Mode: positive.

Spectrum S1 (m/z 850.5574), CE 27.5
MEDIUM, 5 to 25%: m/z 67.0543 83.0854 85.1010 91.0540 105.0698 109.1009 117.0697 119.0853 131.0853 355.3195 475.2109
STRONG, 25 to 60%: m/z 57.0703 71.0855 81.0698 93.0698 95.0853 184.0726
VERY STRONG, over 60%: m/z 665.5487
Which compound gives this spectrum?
[M+H]+ of PS 41:6, C47H80NO10P (rule-based lipid annotation). RT 1044 s.
Peak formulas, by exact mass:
475.2109 C25H34NO6P+•
355.3195 C22H43O3+
131.0853 C10H11+
119.0853 C9H11+
117.0697 C9H9+
109.1009 C8H13+
105.0698 C8H9+
95.0853 C7H11+
93.0698 C7H9+
91.0540 C7H7+
85.1010 C6H13+
83.0854 C6H11+
81.0698 C6H9+
71.0855 C5H11+
67.0543 C5H7+
57.0703 C4H9+

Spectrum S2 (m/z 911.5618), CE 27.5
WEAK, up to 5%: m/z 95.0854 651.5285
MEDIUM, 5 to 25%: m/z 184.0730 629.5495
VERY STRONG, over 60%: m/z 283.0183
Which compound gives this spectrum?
[M+Na]+ of PI 38:3, C47H85O13P. Estimated probability 0.93. RT 1045 s.
Peak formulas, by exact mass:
629.5495 C41H73O4+
283.0183 C6H13NaO9P+
95.0854 C7H11+

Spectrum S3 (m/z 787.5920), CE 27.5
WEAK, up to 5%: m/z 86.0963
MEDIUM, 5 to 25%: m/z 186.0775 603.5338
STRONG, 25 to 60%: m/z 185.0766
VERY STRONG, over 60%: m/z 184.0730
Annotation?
Not annotated. RT 1047 s.

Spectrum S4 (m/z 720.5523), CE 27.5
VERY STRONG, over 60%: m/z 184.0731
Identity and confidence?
Level 3: PC 31:0 | C39H78NO8P | [M+H]+. RT 1047 s.

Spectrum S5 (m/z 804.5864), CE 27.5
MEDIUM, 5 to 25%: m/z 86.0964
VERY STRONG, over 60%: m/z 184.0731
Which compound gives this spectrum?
The ion is C47H83NO7P+. Likely class: Glycerophospholipids. Estimated probability 0.97. RT 1049 s.
Peak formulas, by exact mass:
86.0964 C5H12N+

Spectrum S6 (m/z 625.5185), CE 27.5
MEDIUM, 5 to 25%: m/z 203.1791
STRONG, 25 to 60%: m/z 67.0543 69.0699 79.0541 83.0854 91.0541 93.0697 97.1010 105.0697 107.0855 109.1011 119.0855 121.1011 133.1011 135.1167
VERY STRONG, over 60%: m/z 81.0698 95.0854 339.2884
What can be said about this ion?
C41H69O4+; most likely C41H70O5 as [M+H-H2O]+. No structure assigned. Likely class: Glycerolipids. Estimated probability 0.94. RT 1051 s.
Peak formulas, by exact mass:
339.2884 C21H39O3+
203.1791 C15H23+
135.1167 C10H15+
133.1011 C10H13+
121.1011 C9H13+
119.0855 C9H11+
109.1011 C8H13+
107.0855 C8H11+
105.0697 C8H9+
97.1010 C7H13+
95.0854 C7H11+
93.0697 C7H9+
91.0541 C7H7+
83.0854 C6H11+
81.0698 C6H9+
79.0541 C6H7+
69.0699 C5H9+
67.0543 C5H7+

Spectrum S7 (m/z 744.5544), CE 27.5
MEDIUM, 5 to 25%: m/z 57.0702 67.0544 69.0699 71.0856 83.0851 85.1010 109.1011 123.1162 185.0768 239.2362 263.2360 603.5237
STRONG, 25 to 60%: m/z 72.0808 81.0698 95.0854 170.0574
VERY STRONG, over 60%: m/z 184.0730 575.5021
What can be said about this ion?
The ion is C41H79NO8P+. Likely class: Glycerophospholipids. Estimated probability 0.99. RT 1051 s.
Peak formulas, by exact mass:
575.5021 C37H67O4+
263.2360 C18H31O+
239.2362 C16H31O+
170.0574 C4H13NO4P+
123.1162 C9H15+
109.1011 C8H13+
95.0854 C7H11+
85.1010 C6H13+
83.0851 C6H11+
81.0698 C6H9+
72.0808 C4H10N+
71.0856 C5H11+
69.0699 C5H9+
67.0544 C5H7+
57.0702 C4H9+

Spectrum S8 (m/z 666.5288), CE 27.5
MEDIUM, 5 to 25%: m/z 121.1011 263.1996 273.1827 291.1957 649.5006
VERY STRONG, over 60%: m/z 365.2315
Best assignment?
C39H72NO7+ fits the precursor and fragments; [M+NH4]+ of C39H68O7. Structure not assigned. RT 1051 s.
Peak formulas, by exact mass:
649.5006 C39H69O7+ loss of NH3
365.2315 C21H33O5+
291.1957 C18H27O3+
263.1996 C17H27O2+
121.1011 C9H13+

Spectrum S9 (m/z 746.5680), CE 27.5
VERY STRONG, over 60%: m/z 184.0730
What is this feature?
C41H81NO8P+; most likely C41H80NO8P as [M+H]+. No structure assigned. Likely class: Glycerophospholipids. Estimated probability 0.92. RT 1052 s.

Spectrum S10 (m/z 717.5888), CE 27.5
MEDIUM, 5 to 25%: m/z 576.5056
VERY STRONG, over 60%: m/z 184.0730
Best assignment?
Fragments are those of a sphingomyelin. Mass fits SM 35:1;O2, C40H81N2O6P, as [M+H]+. Only the total of carbons and double bonds is known. RT 1053 s.

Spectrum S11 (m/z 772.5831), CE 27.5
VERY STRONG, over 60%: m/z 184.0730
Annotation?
C43H83NO8P+; most likely C43H82NO8P as [M+H]+. No structure assigned. Estimated probability 0.99. RT 1053 s.

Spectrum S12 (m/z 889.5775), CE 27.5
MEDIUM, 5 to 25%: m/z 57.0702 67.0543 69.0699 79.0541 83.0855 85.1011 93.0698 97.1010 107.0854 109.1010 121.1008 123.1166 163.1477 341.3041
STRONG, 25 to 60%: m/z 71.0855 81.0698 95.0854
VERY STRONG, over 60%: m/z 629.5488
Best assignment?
C47H86O13P+; most likely C47H85O13P as [M+H]+. No structure assigned. Estimated probability 0.96. RT 1053 s.
Peak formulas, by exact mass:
629.5488 C41H73O4+
341.3041 C21H41O3+
163.1477 C12H19+
123.1166 C9H15+
121.1008 C9H13+
109.1010 C8H13+
107.0854 C8H11+
97.1010 C7H13+
95.0854 C7H11+
93.0698 C7H9+
85.1011 C6H13+
83.0855 C6H11+
81.0698 C6H9+
79.0541 C6H7+
71.0855 C5H11+
69.0699 C5H9+
67.0543 C5H7+
57.0702 C4H9+

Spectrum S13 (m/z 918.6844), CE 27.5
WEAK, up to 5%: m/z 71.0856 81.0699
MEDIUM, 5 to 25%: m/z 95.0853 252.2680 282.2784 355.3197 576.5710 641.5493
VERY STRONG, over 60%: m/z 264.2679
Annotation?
C50H96NO13+; most likely C50H95NO13 as [M+H]+. No structure assigned. Estimated probability 0.91. RT 1053 s.
Peak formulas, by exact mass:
576.5710 C38H74NO2+
355.3197 C22H43O3+
282.2784 C18H36NO+
264.2679 C18H34N+
252.2680 C17H34N+
95.0853 C7H11+
81.0699 C6H9+
71.0856 C5H11+

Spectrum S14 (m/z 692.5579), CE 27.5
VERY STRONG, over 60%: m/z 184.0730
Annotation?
[M+H]+ of PC O-30:0, C38H78NO7P. Estimated probability 0.96. RT 1054 s.

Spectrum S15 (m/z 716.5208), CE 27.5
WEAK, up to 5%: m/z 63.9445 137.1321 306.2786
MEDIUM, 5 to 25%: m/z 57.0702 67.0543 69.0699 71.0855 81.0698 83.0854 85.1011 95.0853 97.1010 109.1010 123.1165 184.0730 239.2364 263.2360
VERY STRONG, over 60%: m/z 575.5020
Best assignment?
The ion is C39H75NO8P+. Estimated probability 1.00. RT 1054 s.
Peak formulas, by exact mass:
575.5020 C37H67O4+
306.2786 C20H36NO+
263.2360 C18H31O+
239.2364 C16H31O+
137.1321 C10H17+
123.1165 C9H15+
109.1010 C8H13+
97.1010 C7H13+
95.0853 C7H11+
85.1011 C6H13+
83.0854 C6H11+
81.0698 C6H9+
71.0855 C5H11+
69.0699 C5H9+
67.0543 C5H7+
57.0702 C4H9+

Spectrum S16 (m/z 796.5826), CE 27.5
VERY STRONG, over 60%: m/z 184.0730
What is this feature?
Tentative composition C45H83NO8P+. RT 1058 s.

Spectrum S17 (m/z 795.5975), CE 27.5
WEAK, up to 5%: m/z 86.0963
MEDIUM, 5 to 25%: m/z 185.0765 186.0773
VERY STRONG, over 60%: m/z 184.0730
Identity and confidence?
Not annotated. RT 1058 s.

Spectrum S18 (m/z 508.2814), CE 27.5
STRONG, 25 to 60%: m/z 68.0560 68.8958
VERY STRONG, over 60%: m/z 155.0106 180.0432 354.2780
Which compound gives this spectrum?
The ion is C27H43NO6P+. Another ion of the same compound would help confirm this. Estimated probability 0.93. RT 1059 s.
Peak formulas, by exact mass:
354.2780 C24H36NO+
155.0106 C3H8O5P+

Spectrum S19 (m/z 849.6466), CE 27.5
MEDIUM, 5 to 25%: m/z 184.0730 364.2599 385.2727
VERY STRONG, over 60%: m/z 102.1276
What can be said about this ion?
Unassigned. RT 1059 s.

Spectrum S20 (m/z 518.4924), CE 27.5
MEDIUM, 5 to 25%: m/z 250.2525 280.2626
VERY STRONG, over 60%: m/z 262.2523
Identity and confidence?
The ion is C34H64NO2+. Estimated probability 1.00. RT 1060 s.
Peak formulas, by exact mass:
280.2626 C18H34NO+
262.2523 C18H32N+
250.2525 C17H32N+

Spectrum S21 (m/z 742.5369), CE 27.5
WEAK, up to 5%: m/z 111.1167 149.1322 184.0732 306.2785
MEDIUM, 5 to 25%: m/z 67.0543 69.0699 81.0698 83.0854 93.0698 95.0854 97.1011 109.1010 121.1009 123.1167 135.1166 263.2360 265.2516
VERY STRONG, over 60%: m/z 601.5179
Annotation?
phosphatidylethanolamine; PE 36:3; C41H76NO8P; [M+H]+. RT 1063 s.
Peak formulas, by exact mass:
601.5179 C39H69O4+
306.2785 C20H36NO+
265.2516 C18H33O+
263.2360 C18H31O+
149.1322 C11H17+
135.1166 C10H15+
123.1167 C9H15+
121.1009 C9H13+
111.1167 C8H15+
109.1010 C8H13+
97.1011 C7H13+
95.0854 C7H11+
93.0698 C7H9+
83.0854 C6H11+
81.0698 C6H9+
69.0699 C5H9+
67.0543 C5H7+

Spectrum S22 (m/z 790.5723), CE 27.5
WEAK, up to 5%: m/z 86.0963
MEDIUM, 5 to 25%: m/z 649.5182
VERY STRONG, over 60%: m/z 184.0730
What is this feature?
[M+H]+ of PC O-38:7, C46H80NO7P. Estimated probability 0.91. RT 1063 s.
Peak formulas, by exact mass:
86.0963 C5H12N+

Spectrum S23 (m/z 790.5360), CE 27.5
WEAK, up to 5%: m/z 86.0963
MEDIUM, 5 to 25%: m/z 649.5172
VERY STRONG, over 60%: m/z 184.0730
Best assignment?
The ion is C45H77NO8P+. Estimated probability 1.00. RT 1063 s.
Peak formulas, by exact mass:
649.5172 C43H69O4+
86.0963 C5H12N+

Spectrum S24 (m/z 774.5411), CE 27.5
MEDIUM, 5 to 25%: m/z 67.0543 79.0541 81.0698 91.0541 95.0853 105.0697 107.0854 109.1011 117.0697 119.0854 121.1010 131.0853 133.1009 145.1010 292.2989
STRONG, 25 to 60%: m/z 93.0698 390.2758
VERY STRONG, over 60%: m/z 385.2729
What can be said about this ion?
C45H76NO7P, [M+H]+: PE O-40:8 or an isomer (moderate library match). RT 1066 s.
Peak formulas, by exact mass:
390.2758 C20H41NO4P+
385.2729 C25H37O3+
292.2989 C20H38N+
145.1010 C11H13+
133.1009 C10H13+
131.0853 C10H11+
121.1010 C9H13+
119.0854 C9H11+
117.0697 C9H9+
109.1011 C8H13+
107.0854 C8H11+
105.0697 C8H9+
95.0853 C7H11+
93.0698 C7H9+
91.0541 C7H7+

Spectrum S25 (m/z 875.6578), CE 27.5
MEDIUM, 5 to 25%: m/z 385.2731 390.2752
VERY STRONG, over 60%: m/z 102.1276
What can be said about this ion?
Not annotated. RT 1067 s.

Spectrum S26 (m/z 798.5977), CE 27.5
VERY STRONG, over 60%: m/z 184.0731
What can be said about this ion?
The ion is C45H85NO8P+. Estimated probability 1.00. RT 1069 s.

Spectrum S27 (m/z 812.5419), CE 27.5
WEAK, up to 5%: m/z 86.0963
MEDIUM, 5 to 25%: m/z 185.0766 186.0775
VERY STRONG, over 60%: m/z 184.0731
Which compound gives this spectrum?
The ion is C44H79NO10P+. Estimated probability 0.97. RT 1070 s.
Peak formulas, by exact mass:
86.0963 C5H12N+

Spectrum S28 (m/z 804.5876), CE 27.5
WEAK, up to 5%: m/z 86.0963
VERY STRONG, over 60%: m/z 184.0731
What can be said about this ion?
C47H83NO7P+; most likely C47H82NO7P as [M+H]+. No structure assigned. Estimated probability 0.97. RT 1071 s.
Peak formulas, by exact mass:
86.0963 C5H12N+

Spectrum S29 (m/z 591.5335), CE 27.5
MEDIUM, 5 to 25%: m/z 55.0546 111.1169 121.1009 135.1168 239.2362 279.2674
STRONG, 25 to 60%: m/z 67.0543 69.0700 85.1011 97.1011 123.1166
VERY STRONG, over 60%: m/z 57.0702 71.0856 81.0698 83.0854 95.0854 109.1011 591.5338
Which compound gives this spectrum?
The ion is C38H71O4+. Likely class: Glycerolipids. Estimated probability 1.00. RT 1072 s.
Peak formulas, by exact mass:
591.5338 C38H71O4+ (precursor)
279.2674 C19H35O+
239.2362 C16H31O+
135.1168 C10H15+
123.1166 C9H15+
121.1009 C9H13+
111.1169 C8H15+
109.1011 C8H13+
97.1011 C7H13+
95.0854 C7H11+
85.1011 C6H13+
83.0854 C6H11+
81.0698 C6H9+
71.0856 C5H11+
69.0700 C5H9+
67.0543 C5H7+
57.0702 C4H9+
55.0546 C4H7+

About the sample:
Mass spectrometer: Thermo Q Exactive Orbitrap
Run type: pooled QC
Method: positive mode
Sample metadata: sample source: Heart; treatment: High Fat Diet; material: Heart
Dataset: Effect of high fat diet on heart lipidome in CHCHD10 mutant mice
